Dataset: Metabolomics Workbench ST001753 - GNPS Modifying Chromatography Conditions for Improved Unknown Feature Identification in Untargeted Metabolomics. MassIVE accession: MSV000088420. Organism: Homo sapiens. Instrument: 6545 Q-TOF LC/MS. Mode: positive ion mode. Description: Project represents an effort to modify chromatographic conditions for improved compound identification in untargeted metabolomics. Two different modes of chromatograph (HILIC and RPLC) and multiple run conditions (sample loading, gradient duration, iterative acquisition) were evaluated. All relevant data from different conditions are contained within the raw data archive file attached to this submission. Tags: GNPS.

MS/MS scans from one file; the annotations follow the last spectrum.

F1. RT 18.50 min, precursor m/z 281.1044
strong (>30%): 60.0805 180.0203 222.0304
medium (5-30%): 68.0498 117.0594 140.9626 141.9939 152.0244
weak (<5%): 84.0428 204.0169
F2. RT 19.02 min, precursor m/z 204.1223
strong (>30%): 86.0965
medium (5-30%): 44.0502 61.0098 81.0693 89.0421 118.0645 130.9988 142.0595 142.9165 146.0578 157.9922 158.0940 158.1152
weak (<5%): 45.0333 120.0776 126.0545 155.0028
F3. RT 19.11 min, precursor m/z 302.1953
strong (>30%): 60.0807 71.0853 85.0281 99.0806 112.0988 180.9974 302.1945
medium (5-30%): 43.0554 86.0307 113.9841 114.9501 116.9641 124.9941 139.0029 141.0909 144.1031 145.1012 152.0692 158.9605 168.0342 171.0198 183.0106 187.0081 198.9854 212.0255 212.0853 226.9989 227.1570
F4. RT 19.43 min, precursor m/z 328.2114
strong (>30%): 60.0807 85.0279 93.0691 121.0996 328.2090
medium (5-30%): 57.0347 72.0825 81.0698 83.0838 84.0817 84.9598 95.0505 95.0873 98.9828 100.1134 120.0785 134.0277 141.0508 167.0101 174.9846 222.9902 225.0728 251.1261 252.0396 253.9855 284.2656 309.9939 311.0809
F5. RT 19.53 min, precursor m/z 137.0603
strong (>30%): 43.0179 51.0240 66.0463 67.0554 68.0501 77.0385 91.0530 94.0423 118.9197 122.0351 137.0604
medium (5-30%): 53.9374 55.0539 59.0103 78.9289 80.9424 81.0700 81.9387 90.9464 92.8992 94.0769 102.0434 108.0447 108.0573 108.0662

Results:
F1 (281.1044): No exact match. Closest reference: Hypaphorine, C[N+](C)(C)C(Cc1c[nH]c2ccccc12)C(=O)O ([M]+ 247.1441), shifted by +33.9610 (+Cl -H). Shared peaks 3, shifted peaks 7. Ion formula C14H18ClN2O2+. Treat the relationship as a lead only.
Peaks:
m/z 60.0805 C3H10N+
m/z 180.0203 C9H7ClNO+
m/z 222.0304 C11H9ClNO2+ loss of C3H9N
F2 (204.1223): Composition C9H18NO4+; not identified further.
Peaks:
m/z 44.0502 C2H6N+
m/z 45.0333 C2H5O+
m/z 81.0693 C6H9+
m/z 86.0965 C5H12N+
m/z 118.0645 C8H8N+ loss of CH10O4
m/z 126.0545 C6H8NO2+ loss of C3H10O2
F3 (302.1953): acylcarnitine; CAR 8:1;O; C15H27NO5; [M+H]+.
Peaks:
m/z 43.0554 C3H7+
m/z 60.0807 C3H10N+
m/z 71.0853 C5H11+
m/z 85.0281 C4H5O2+
m/z 99.0806 C6H11O+
m/z 141.0909 C8H13O2+
m/z 145.1012 C11H13+
m/z 152.0692 C8H10NO2+
m/z 302.1945 C15H28NO5+ precursor
F4 (328.2114): CAR 10:2;O, C17H29NO5, [M+H]+; acylcarnitine by its class-specific fragments.
Peaks:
m/z 60.0807 C3H10N+
m/z 81.0698 C6H9+
m/z 84.0817 C5H10N+
m/z 85.0279 C4H5O2+
m/z 93.0691 C7H9+
m/z 251.1261 C14H19O4+ loss of C3H11NO
m/z 328.2090 C17H30NO5+ precursor
F5 (137.0603): Composition C8H9O2+; not identified further.
Peaks:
m/z 43.0179 C2H3O+ loss of C6H6O
m/z 51.0240 C4H3+ loss of C4H6O2
m/z 55.0539 C4H7+ loss of C4H2O2
m/z 77.0385 C6H5+ loss of C2H4O2
m/z 81.0700 C6H9+ loss of C2O2
m/z 91.0530 C7H7+ loss of CH2O2
m/z 137.0604 C8H9O2+ precursor
